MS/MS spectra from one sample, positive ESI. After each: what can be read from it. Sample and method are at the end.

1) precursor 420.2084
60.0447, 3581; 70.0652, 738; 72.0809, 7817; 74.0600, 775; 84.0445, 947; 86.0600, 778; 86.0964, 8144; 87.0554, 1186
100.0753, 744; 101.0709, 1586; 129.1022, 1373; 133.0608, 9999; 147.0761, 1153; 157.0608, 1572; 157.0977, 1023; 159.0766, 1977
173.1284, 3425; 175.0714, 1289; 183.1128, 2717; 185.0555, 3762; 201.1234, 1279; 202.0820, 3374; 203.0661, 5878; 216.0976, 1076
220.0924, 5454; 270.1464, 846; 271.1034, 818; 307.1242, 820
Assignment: Likely formula C16H29N5O8 ([M+H]+, ion C16H30N5O8+). Observed at 1.5 min.
Assigned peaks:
307.1242 = C10H19N4O7+
271.1034 = C10H15N4O5+
220.0924 = C7H14N3O5+
216.0976 = C8H14N3O4+
203.0661 = C7H11N2O5+
202.0820 = C7H12N3O4+
201.1234 = C9H17N2O3+
185.0555 = C7H9N2O4+
183.1128 = C9H15N2O2+
175.0714 = C6H11N2O4+
173.1284 = C8H17N2O2+
159.0766 = C6H11N2O3+
157.0977 = C7H13N2O2+
157.0608 = C6H9N2O3+
147.0761 = C5H11N2O3+
133.0608 = C4H9N2O3+
129.1022 = C6H13N2O+
101.0709 = C4H9N2O+
100.0753 = C5H10NO+
87.0554 = C3H7N2O+
86.0964 = C5H12N+
86.0600 = C4H8NO+
84.0445 = C4H6NO+
74.0600 = C3H8NO+
72.0809 = C4H10N+
70.0652 = C4H8N+
60.0447 = C2H6NO+
Ranked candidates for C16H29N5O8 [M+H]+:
CC(C)CC(N)C(=O)NC(CO)C(=O)NC(CO)C(=O)NC(CC(N)=O)C(=O)O (in silico), p=15%
CCC(C)C(N)C(=O)NC(CO)C(=O)NC(CO)C(=O)NC(CC(N)=O)C(=O)O (in silico), p=3%
none of these, p=82%

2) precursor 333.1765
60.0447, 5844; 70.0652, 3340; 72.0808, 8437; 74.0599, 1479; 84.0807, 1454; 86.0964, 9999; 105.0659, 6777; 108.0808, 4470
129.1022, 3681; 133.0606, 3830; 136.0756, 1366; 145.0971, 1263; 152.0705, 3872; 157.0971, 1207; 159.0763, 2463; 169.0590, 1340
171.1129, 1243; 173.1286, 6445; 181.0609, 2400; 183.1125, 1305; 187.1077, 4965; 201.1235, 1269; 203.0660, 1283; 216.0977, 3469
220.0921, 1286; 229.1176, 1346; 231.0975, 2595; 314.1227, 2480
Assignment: Likely formula C13H24N4O6 ([M+H]+, ion C13H25N4O6+). Observed at 1.5 min.
Assigned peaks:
231.0975 = C9H15N2O5+
229.1176 = C10H17N2O4+
220.0921 = C7H14N3O5+
216.0977 = C8H14N3O4+
203.0660 = C7H11N2O5+
201.1235 = C9H17N2O3+
187.1077 = C8H15N2O3+
183.1125 = C9H15N2O2+
181.0609 = C8H9N2O3+
173.1286 = C8H17N2O2+
171.1129 = C8H15N2O2+
159.0763 = C6H11N2O3+
157.0971 = C7H13N2O2+
152.0705 = C8H10NO2+
145.0971 = C6H13N2O2+
136.0756 = C8H10NO+
133.0606 = C4H9N2O3+
129.1022 = C6H13N2O+
108.0808 = C7H10N+
105.0659 = C3H9N2O2+
86.0964 = C5H12N+
84.0807 = C5H10N+
74.0599 = C3H8NO+
72.0808 = C4H10N+
70.0652 = C4H8N+
60.0447 = C2H6NO+

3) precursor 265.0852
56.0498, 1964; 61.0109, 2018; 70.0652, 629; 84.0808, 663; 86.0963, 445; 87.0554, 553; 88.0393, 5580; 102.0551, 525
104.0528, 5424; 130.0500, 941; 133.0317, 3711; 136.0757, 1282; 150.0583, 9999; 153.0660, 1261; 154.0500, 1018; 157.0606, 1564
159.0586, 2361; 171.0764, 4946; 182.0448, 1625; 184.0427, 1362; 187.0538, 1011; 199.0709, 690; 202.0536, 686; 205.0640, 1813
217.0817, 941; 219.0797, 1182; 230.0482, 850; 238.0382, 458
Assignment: Likely formula C9H16N2O5S ([M+H]+, ion C9H17N2O5S+). Observed at 1.5 min.
Assigned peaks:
230.0482 = C9H12NO4S+ loss of H2O + NH3
219.0797 = C8H15N2O3S+ loss of CH2O2
217.0817 = C8H13N2O5+ loss of CH4S
205.0640 = C7H13N2O3S+ loss of C2H4O2
202.0536 = C8H12NO3S+ loss of CH5NO2
199.0709 = C8H11N2O4+ loss of CH6OS
187.0538 = C7H11N2O2S+ loss of C2H6O3
184.0427 = C8H10NO2S+ loss of CH7NO3
182.0448 = C8H8NO4+ loss of CH9NOS
171.0764 = C7H11N2O3+ loss of C2H6O2S
159.0586 = C6H11N2OS+
157.0606 = C6H9N2O3+
154.0500 = C7H8NO3+
153.0660 = C7H9N2O2+
150.0583 = C5H12NO2S+
136.0757 = C8H10NO+
133.0317 = C5H9O2S+
130.0500 = C5H8NO3+
104.0528 = C4H10NS+
102.0551 = C4H8NO2+
88.0393 = C3H6NO2+
87.0554 = C3H7N2O+
86.0963 = C5H12N+
84.0808 = C5H10N+
70.0652 = C4H8N+
61.0109 = C2H5S+
56.0498 = C3H6N+
Ranked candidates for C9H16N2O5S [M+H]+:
Asp-Met, CSCCC(NC(=O)C(N)CC(=O)O)C(=O)O, p=47%
none of these, p=53%

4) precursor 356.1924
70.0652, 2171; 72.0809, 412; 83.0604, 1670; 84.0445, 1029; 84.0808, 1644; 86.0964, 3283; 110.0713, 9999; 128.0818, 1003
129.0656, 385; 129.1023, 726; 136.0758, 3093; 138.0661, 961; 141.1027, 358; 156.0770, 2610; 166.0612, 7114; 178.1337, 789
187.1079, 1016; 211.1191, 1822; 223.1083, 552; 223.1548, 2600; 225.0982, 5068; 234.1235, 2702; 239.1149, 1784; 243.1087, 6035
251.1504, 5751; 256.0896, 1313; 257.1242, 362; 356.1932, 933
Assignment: The ion is C15H26N5O5+. Observed at 1.5 min.
Assigned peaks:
356.1932 = C15H26N5O5+ precursor
251.1504 = C12H19N4O2+
243.1087 = C9H15N4O4+
239.1149 = C12H17NO4+•
234.1235 = C12H16N3O2+
225.0982 = C9H13N4O3+
223.1083 = C11H15N2O3+
211.1191 = C9H15N4O2+
187.1079 = C8H15N2O3+
178.1337 = C10H16N3+
166.0612 = C7H8N3O2+
156.0770 = C6H10N3O2+
138.0661 = C6H8N3O+
136.0758 = C8H10NO+
129.1023 = C6H13N2O+
128.0818 = C5H10N3O+
110.0713 = C5H8N3+
86.0964 = C5H12N+
84.0808 = C5H10N+
84.0445 = C4H6NO+
83.0604 = C4H7N2+
72.0809 = C4H10N+
70.0652 = C4H8N+

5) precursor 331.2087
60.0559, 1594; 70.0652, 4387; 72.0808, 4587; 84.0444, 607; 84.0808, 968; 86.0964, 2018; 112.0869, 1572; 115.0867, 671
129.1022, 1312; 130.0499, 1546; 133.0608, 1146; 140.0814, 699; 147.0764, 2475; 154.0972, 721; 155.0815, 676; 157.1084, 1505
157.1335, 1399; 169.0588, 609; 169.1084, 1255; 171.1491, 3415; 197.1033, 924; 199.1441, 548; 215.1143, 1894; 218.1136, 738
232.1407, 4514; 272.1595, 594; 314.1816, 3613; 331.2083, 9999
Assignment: Likely formula C13H26N6O4 ([M+H]+, ion C13H27N6O4+). Observed at 1.5 min.
Assigned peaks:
331.2083 = C13H27N6O4+ precursor
314.1816 = C13H24N5O4+ loss of NH3
232.1407 = C8H18N5O3+ loss of C5H9NO
218.1136 = C8H16N3O4+
215.1143 = C8H15N4O3+
199.1441 = C10H19N2O2+
197.1033 = C8H13N4O2+
171.1491 = C9H19N2O+
169.1084 = C7H13N4O+
169.0588 = C5H7N5O2+•
157.1335 = C8H17N2O+
157.1084 = C6H13N4O+
155.0815 = C7H11N2O2+
154.0972 = C7H12N3O+
147.0764 = C5H11N2O3+
140.0814 = C6H10N3O+
133.0608 = C4H9N2O3+
130.0499 = C5H8NO3+
129.1022 = C6H13N2O+
115.0867 = C5H11N2O+
112.0869 = C5H10N3+
86.0964 = C5H12N+
84.0808 = C5H10N+
84.0444 = C4H6NO+
72.0808 = C4H10N+
70.0652 = C4H8N+
Ranked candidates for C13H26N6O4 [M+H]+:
Arg-Gly-Val, CC(C)C(NC(=O)CNC(=O)C(N)CCCN=C(N)N)C(=O)O, p=45%
none of these, p=55%

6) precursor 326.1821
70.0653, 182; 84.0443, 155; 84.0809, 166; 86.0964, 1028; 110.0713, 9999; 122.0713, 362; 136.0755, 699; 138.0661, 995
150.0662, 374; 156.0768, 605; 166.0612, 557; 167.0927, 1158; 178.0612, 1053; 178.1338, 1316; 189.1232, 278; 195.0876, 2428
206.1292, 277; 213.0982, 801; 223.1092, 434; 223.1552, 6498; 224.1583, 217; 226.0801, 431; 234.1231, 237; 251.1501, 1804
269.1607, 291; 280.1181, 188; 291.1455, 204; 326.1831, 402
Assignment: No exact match. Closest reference: Histidinyl-Isoleucine, CCC(C)C(NC(=O)C(N)Cc1c[nH]cn1)C(=O)O ([M+H]+ 269.1608), shifted by +57.0215 (+C2H3NO). So [M+H]+ of C14H23N5O4. The link is tentative. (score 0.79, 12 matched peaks). Observed at 1.6 min.
Assigned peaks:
326.1831 = C14H24N5O4+ precursor
269.1607 = C12H21N4O3+ loss of C2H3NO
251.1501 = C12H19N4O2+ loss of C2H5NO2
223.1552 = C11H19N4O+
213.0982 = C8H13N4O3+
206.1292 = C11H16N3O+
195.0876 = C8H11N4O2+
178.1338 = C10H16N3+
167.0927 = C7H11N4O+
166.0612 = C7H8N3O2+
156.0768 = C6H10N3O2+
150.0662 = C7H8N3O+
138.0661 = C6H8N3O+
136.0755 = C8H10NO+
110.0713 = C5H8N3+
86.0964 = C5H12N+
84.0809 = C5H10N+
84.0443 = C4H6NO+
70.0653 = C4H8N+

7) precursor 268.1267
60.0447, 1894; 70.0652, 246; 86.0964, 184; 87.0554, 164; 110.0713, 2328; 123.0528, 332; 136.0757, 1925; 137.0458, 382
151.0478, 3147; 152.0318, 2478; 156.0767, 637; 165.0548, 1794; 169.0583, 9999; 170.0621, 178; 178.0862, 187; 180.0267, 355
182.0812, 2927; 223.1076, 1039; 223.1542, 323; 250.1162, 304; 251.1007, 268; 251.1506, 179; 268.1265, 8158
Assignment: Likely formula C10H19N3O4 ([M+Na]+, ion C10H19N3NaO4+). Observed at 1.6 min.
Assigned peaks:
268.1265 = C10H19N3NaO4+ precursor
182.0812 = C9H12NO3+ loss of CH7N2NaO
169.0583 = C5H10N2NaO3+ loss of C5H9NO
165.0548 = C9H9O3+
156.0767 = C6H10N3O2+
152.0318 = C5H7NNaO3+
151.0478 = C5H8N2NaO2+
136.0757 = C8H10NO+
110.0713 = C5H8N3+
60.0447 = C2H6NO+
Ranked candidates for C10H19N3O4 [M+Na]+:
H-Val-Gln-OH, CC(C)C(N)C(=O)NC(CCC(N)=O)C(=O)O, p=15%
Glutaminyl-Valine, CC(C)C(NC(=O)C(N)CCC(N)=O)C(=O)O, p=6%
none of these, p=79%

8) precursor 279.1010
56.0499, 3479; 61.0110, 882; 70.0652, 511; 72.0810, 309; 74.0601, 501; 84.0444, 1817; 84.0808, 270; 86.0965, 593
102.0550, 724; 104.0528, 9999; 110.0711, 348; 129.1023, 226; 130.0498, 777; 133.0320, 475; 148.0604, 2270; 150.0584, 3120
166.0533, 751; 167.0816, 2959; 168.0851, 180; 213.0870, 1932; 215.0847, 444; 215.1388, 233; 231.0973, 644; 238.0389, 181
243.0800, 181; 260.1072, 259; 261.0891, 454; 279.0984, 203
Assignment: The ion is C10H19N2O5S+. Observed at 1.6 min.
Assigned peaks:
279.0984 = C10H19N2O5S+ precursor
231.0973 = C9H15N2O5+ loss of CH4S
215.0847 = C9H15N2O2S+ loss of CH2O2 + H2O
213.0870 = C9H13N2O4+ loss of CH6OS
167.0816 = C8H11N2O2+
166.0533 = C5H12NO3S+
150.0584 = C5H12NO2S+
148.0604 = C5H10NO4+
133.0320 = C5H9O2S+
130.0498 = C5H8NO3+
104.0528 = C4H10NS+
102.0550 = C4H8NO2+
86.0965 = C5H12N+
84.0444 = C4H6NO+
74.0601 = C3H8NO+
70.0652 = C4H8N+
61.0110 = C2H5S+
56.0499 = C3H6N+

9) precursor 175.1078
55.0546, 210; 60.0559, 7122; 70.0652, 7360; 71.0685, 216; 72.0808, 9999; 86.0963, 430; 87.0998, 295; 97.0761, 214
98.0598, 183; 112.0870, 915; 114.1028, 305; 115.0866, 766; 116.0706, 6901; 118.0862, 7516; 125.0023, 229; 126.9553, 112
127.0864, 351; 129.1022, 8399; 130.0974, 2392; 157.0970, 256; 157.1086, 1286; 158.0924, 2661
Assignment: Formula C7H14N2O3, ion [M+H]+. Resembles Gly-Val (CC(C)C(N=C(O)CN)C(=O)O) but not peak for peak; possibly an isomer. Ambiguous: Asparagine propyl ester (CCCOC(=O)C(N)CC(N)=O) fits too. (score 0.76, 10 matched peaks). Observed at 1.6 min.
Assigned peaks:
157.0970 = C7H13N2O2+ loss of H2O
129.1022 = C6H13N2O+ loss of CH2O2
118.0862 = C5H12NO2+ loss of C2H3NO
116.0706 = C5H10NO2+ loss of C2H5NO
115.0866 = C5H11N2O+ loss of C2H4O2
98.0598 = C5H8NO+ loss of C2H7NO2
86.0963 = C5H12N+ loss of C2H3NO3
72.0808 = C4H10N+
70.0652 = C4H8N+
55.0546 = C4H7+

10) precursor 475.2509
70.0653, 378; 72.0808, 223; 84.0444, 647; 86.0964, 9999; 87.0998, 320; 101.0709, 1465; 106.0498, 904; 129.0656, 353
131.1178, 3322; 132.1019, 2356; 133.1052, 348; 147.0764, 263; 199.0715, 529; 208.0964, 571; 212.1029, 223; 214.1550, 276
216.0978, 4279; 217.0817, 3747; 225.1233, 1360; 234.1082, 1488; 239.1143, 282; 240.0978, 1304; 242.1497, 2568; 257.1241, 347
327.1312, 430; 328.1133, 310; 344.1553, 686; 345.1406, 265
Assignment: Likely formula C19H34N6O8 ([M+H]+, ion C19H35N6O8+). Observed at 1.6 min.
Assigned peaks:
344.1553 = C13H22N5O6+
242.1497 = C11H20N3O3+
240.0978 = C10H14N3O4+
234.1082 = C8H16N3O5+
225.1233 = C11H17N2O3+
217.0817 = C8H13N2O5+
216.0978 = C8H14N3O4+
208.0964 = C11H14NO3+
199.0715 = C8H11N2O4+
132.1019 = C6H14NO2+
131.1178 = C6H15N2O+
106.0498 = C3H8NO3+
101.0709 = C4H9N2O+
86.0964 = C5H12N+
84.0444 = C4H6NO+
Ranked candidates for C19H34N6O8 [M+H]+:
CC(C)CC(N)C(=O)NC(CCC(N)=O)C(=O)NC(CCC(N)=O)C(=O)NC(CO)C(=O)O (in silico), p=8%
CCC(C)C(N)C(=O)NC(CCC(N)=O)C(=O)NC(CCC(N)=O)C(=O)NC(CO)C(=O)O (in silico), p=4%
none of these, p=88%

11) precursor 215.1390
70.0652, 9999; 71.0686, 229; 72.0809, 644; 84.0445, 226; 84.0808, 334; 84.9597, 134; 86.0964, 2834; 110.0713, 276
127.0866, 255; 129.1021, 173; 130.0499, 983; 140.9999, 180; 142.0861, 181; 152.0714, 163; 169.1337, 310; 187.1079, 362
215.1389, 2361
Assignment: Formula C10H18N2O3, ion [M+H]+. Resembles H-Pro-Val-OH (C1CCNC1C(=O)NC(C(=O)O)C(C)C) but not peak for peak; possibly an isomer. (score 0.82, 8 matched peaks). Observed at 1.6 min.
Assigned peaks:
215.1389 = C10H19N2O3+ precursor
169.1337 = C9H17N2O+ loss of CH2O2
129.1021 = C6H13N2O+ loss of C4H6O2
86.0964 = C5H12N+
84.0808 = C5H10N+
84.0445 = C4H6NO+
72.0809 = C4H10N+
70.0652 = C4H8N+

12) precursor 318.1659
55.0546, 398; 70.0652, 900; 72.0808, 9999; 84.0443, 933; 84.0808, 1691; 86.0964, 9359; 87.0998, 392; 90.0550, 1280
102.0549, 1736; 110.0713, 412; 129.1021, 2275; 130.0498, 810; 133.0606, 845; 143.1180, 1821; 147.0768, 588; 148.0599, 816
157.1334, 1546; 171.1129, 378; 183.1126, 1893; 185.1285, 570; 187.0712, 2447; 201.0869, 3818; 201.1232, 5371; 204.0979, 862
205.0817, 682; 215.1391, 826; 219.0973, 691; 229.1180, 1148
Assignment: Likely formula C13H23N3O6 ([M+H]+, ion C13H24N3O6+). Likely class: Polypeptides. Observed at 1.6 min.
Assigned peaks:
229.1180 = C10H17N2O4+ loss of C3H7NO2
219.0973 = C8H15N2O5+ loss of C5H9NO
215.1391 = C10H19N2O3+
205.0817 = C7H13N2O5+
204.0979 = C7H14N3O4+
201.1232 = C9H17N2O3+
201.0869 = C8H13N2O4+
187.0712 = C7H11N2O4+
185.1285 = C9H17N2O2+
183.1126 = C9H15N2O2+
157.1334 = C8H17N2O+
148.0599 = C5H10NO4+
147.0768 = C5H11N2O3+
143.1180 = C7H15N2O+
133.0606 = C4H9N2O3+
130.0498 = C5H8NO3+
129.1021 = C6H13N2O+
110.0713 = C5H8N3+
102.0549 = C4H8NO2+
90.0550 = C3H8NO2+
86.0964 = C5H12N+
84.0808 = C5H10N+
84.0443 = C4H6NO+
72.0808 = C4H10N+
70.0652 = C4H8N+
Ranked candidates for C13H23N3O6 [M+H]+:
Val-Ala-Glu, CC(NC(=O)C(N)C(C)C)C(=O)NC(CCC(=O)O)C(=O)O, p=18%
none of these, p=82%

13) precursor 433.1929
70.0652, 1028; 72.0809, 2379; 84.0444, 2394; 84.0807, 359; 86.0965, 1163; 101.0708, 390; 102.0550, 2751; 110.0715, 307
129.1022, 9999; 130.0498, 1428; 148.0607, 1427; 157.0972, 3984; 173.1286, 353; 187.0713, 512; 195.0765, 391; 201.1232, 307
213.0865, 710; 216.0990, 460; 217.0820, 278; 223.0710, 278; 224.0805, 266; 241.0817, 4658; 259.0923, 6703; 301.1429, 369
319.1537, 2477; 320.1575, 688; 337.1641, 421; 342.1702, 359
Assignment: Likely formula C17H28N4O9 ([M+H]+, ion C17H29N4O9+). Observed at 1.6 min.
Assigned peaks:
259.0923 = C10H15N2O6+
241.0817 = C10H13N2O5+
213.0865 = C9H13N2O4+
187.0713 = C7H11N2O4+
157.0972 = C7H13N2O2+
148.0607 = C5H10NO4+
130.0498 = C5H8NO3+
129.1022 = C6H13N2O+
102.0550 = C4H8NO2+
86.0965 = C5H12N+
84.0444 = C4H6NO+
72.0809 = C4H10N+
70.0652 = C4H8N+
Ranked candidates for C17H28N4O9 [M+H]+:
CC(C)C(NC(=O)CN)C(=O)NC(CCC(=O)O)C(=O)NC(CCC(=O)O)C(=O)O (in silico), p=12%
CCCC(NC(=O)CN)C(=O)NC(CCC(=O)O)C(=O)NC(CCC(=O)O)C(=O)O (in silico), p=3%
none of these, p=85%

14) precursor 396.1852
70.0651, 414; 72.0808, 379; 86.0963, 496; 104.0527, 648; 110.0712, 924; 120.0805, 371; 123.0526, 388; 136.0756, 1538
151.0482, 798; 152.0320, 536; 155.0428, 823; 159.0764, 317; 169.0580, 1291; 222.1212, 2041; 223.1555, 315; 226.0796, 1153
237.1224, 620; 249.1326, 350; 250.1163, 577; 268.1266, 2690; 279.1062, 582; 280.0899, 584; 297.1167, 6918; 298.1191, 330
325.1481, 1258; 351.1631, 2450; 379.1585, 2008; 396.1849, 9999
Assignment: Likely formula C15H27N5O6 ([M+Na]+, ion C15H27N5NaO6+). Observed at 1.6 min.
Assigned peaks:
396.1849 = C15H27N5NaO6+ precursor
379.1585 = C15H24N4NaO6+ loss of NH3
351.1631 = C14H24N4NaO5+ loss of CH3NO
325.1481 = C12H22N4NaO5+ loss of C3H5NO
297.1167 = C10H18N4NaO5+ loss of C5H9NO
280.0899 = C10H15N3NaO5+
279.1062 = C10H16N4NaO4+
268.1266 = C10H19N3NaO4+
250.1163 = C10H17N3NaO3+
237.1224 = C12H17N2O3+
226.0796 = C7H13N3NaO4+
223.1555 = C11H19N4O+
222.1212 = C9H17N3NaO2+
169.0580 = C5H10N2NaO3+
159.0764 = C6H11N2O3+
155.0428 = C4H8N2NaO3+
152.0320 = C5H7NNaO3+
151.0482 = C5H8N2NaO2+
136.0756 = C8H10NO+
123.0526 = C4H8N2NaO+
120.0805 = C8H10N+
110.0712 = C5H8N3+
86.0963 = C5H12N+
72.0808 = C4H10N+
70.0651 = C4H8N+

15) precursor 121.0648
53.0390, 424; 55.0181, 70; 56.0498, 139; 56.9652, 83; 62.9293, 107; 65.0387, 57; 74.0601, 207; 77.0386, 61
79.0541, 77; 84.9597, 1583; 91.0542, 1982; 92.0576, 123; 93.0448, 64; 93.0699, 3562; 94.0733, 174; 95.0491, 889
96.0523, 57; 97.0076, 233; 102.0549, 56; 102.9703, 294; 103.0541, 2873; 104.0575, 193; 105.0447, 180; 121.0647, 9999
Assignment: The ion is C8H9O+. Observed at 1.6 min.
Assigned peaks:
121.0647 = C8H9O+ precursor
103.0541 = C8H7+ loss of H2O
95.0491 = C6H7O+ loss of C2H2
93.0699 = C7H9+ loss of CO
91.0542 = C7H7+ loss of CH2O
53.0390 = C4H5+ loss of C4H4O

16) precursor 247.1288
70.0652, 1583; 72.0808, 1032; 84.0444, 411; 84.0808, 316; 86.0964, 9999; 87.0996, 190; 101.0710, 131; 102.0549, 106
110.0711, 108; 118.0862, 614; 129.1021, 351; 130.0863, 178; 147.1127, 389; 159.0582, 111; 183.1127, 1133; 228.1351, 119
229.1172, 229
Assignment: Likely formula C10H18N2O5 ([M+H]+, ion C10H19N2O5+). Observed at 1.6 min.
Assigned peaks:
183.1127 = C9H15N2O2+ loss of CH2O2 + H2O
118.0862 = C5H12NO2+
86.0964 = C5H12N+
84.0444 = C4H6NO+
72.0808 = C4H10N+
70.0652 = C4H8N+
Ranked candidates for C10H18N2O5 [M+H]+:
Ile-Asp, CCC(C)C(N)C(=O)NC(CC(=O)O)C(=O)O, p=14%
Leu-Asp, CC(C)CC(N)C(=O)NC(CC(=O)O)C(=O)O, p=12%
Asp-Ile, CCC(C)C(NC(=O)C(N)CC(=O)O)C(=O)O, p=3%
none of these, p=71%

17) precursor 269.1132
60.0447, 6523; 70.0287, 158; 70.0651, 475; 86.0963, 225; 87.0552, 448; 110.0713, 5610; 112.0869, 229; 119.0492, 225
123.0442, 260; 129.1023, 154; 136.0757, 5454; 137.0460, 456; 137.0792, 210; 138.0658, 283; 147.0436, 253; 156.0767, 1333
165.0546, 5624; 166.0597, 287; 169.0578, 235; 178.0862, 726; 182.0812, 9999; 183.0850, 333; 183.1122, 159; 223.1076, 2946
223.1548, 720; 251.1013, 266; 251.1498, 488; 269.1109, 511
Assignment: C12H16N2O5, [M+H]+: Ser-Tyr or an isomer (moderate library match). O=C(NC(Cc1ccc(O)cc1)C(=O)O)C(N)CO. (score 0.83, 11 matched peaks). Observed at 1.7 min.
Assigned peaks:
269.1109 = C12H17N2O5+ precursor
223.1076 = C11H15N2O3+ loss of CH2O2
182.0812 = C9H12NO3+ loss of C3H5NO2
178.0862 = C10H12NO2+ loss of C2H5NO3
165.0546 = C9H9O3+
147.0436 = C9H7O2+
136.0757 = C8H10NO+
123.0442 = C7H7O2+
119.0492 = C8H7O+
87.0552 = C3H7N2O+
60.0447 = C2H6NO+

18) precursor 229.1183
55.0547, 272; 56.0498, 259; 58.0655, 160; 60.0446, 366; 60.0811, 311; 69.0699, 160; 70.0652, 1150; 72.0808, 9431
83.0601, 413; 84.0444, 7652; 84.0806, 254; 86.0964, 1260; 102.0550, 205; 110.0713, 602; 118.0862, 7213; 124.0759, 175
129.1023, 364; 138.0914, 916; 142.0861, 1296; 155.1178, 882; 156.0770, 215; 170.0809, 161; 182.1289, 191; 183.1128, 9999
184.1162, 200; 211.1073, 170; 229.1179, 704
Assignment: The ion is C10H17N2O4+. Likely class: Carboxylic acids and derivatives. Observed at 1.7 min.
Assigned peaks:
229.1179 = C10H17N2O4+ precursor
183.1128 = C9H15N2O2+ loss of CH2O2
155.1178 = C8H15N2O+ loss of C2H2O3
142.0861 = C7H12NO2+ loss of C3H5NO2
138.0914 = C8H12NO+ loss of C2H5NO3
118.0862 = C5H12NO2+
86.0964 = C5H12N+
84.0444 = C4H6NO+
83.0601 = C4H7N2+
72.0808 = C4H10N+
70.0652 = C4H8N+

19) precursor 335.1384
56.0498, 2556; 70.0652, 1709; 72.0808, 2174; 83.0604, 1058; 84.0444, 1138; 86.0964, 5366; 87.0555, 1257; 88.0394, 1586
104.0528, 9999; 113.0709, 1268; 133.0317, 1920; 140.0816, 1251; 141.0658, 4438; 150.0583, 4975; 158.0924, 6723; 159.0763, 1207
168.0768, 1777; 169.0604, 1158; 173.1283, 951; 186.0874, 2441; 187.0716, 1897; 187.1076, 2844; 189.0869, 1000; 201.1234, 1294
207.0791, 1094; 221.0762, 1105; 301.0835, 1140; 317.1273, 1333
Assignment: Likely formula C12H22N4O5S ([M+H]+, ion C12H23N4O5S+). Observed at 1.8 min.
Assigned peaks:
317.1273 = C12H21N4O4S+ loss of H2O
207.0791 = C7H15N2O3S+
201.1234 = C9H17N2O3+
189.0869 = C7H13N2O4+
187.1076 = C8H15N2O3+
187.0716 = C7H11N2O4+
186.0874 = C7H12N3O3+
173.1283 = C8H17N2O2+
169.0604 = C7H9N2O3+
168.0768 = C7H10N3O2+
159.0763 = C6H11N2O3+
158.0924 = C6H12N3O2+
150.0583 = C5H12NO2S+
141.0658 = C6H9N2O2+
140.0816 = C6H10N3O+
133.0317 = C5H9O2S+
113.0709 = C5H9N2O+
104.0528 = C4H10NS+
88.0394 = C3H6NO2+
87.0555 = C3H7N2O+
86.0964 = C5H12N+
84.0444 = C4H6NO+
83.0604 = C4H7N2+
72.0808 = C4H10N+
70.0652 = C4H8N+
56.0498 = C3H6N+
Ranked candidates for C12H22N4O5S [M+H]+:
Asn-Ala-Met, CSCCC(NC(=O)C(C)NC(=O)C(N)CC(N)=O)C(=O)O, p=45%
none of these, p=55%

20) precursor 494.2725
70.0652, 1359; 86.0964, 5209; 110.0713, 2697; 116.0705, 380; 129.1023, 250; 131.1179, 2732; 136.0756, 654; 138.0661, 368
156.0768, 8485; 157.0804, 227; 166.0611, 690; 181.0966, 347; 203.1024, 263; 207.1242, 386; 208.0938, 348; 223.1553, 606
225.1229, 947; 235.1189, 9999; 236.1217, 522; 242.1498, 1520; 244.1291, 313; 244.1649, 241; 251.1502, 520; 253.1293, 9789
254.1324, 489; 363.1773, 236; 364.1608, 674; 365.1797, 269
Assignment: Likely formula C22H35N7O6 ([M+H]+, ion C22H36N7O6+). Likely class: Polypeptides. Observed at 1.8 min.
Assigned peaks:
364.1608 = C16H22N5O5+
253.1293 = C11H17N4O3+
251.1502 = C12H19N4O2+
242.1498 = C11H20N3O3+
235.1189 = C11H15N4O2+
225.1229 = C11H17N2O3+
223.1553 = C11H19N4O+
166.0611 = C7H8N3O2+
156.0768 = C6H10N3O2+
136.0756 = C8H10NO+
131.1179 = C6H15N2O+
110.0713 = C5H8N3+
86.0964 = C5H12N+
70.0652 = C4H8N+
Ranked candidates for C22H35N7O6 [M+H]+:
CC(C)CC(N)C(=O)NC(CCC(N)=O)C(=O)N1CCCC1C(=O)NC(Cc1cnc[nH]1)C(=O)O (in silico), p=8%
CCC(C)C(N)C(=O)NC(CCC(N)=O)C(=O)N1CCCC1C(=O)NC(Cc1cnc[nH]1)C(=O)O (in silico), p=5%
none of these, p=87%

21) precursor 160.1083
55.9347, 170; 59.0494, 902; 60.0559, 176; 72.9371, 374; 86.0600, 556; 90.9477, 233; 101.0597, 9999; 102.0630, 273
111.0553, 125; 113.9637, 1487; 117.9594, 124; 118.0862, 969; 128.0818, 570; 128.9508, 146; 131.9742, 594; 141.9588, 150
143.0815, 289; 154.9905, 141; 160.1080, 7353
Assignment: Likely formula C6H13N3O2 ([M+H]+, ion C6H14N3O2+). Likely class: Carboxylic acids and derivatives. Observed at 1.9 min.
Assigned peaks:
160.1080 = C6H14N3O2+ precursor
128.0818 = C5H10N3O+ loss of CH4O
118.0862 = C5H12NO2+ loss of CH2N2
101.0597 = C5H9O2+ loss of CH5N3
86.0600 = C4H8NO+ loss of C2H6N2O
59.0494 = C3H7O+
Ranked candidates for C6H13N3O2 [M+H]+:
Guanidinobutyric acid methyl ester, COC(=O)CCCNC(=N)N, p=37%
delta-guanidinovaleric acid, N=C(N)NCCCCC(=O)O, p=7%
none of these, p=56%

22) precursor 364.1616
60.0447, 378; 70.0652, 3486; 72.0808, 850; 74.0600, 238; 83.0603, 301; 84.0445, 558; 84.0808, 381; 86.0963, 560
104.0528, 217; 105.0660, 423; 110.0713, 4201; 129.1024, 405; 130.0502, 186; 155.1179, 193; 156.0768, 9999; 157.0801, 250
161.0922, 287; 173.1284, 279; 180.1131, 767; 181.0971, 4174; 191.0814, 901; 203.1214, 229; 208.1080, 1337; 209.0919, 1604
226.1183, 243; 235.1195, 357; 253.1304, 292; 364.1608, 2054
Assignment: Likely formula C16H21N5O5 ([M+H]+, ion C16H22N5O5+). Likely class: Polypeptides. Observed at 1.9 min.
Assigned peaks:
364.1608 = C16H22N5O5+ precursor
209.0919 = C10H13N2O3+
208.1080 = C10H14N3O2+
191.0814 = C10H11N2O2+
181.0971 = C9H13N2O2+
180.1131 = C9H14N3O+
156.0768 = C6H10N3O2+
129.1024 = C6H13N2O+
110.0713 = C5H8N3+
105.0660 = C3H9N2O2+
86.0963 = C5H12N+
84.0445 = C4H6NO+
72.0808 = C4H10N+
70.0652 = C4H8N+
Ranked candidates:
O=C1CCC(C(=O)N2CCCC2C(=O)NC(Cc2cnc[nH]2)C(=O)O)N1 as [M+H]+ (in silico), p=17%
NC(CCC(=O)O)C(=O)N1CCCC1C(=O)NC(Cc1cnc[nH]1)C(=O)O as [M+H-H2O]+, p=8%
O=C1CCC(C(=O)NC(CC2C=NC=N2)C(=O)N2CCCC2C(=O)O)N1 as [M+H]+, p=3%
none of these, p=72%

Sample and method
Organism listed for the study: Mammalia
Instrument: Q Exactive
Sample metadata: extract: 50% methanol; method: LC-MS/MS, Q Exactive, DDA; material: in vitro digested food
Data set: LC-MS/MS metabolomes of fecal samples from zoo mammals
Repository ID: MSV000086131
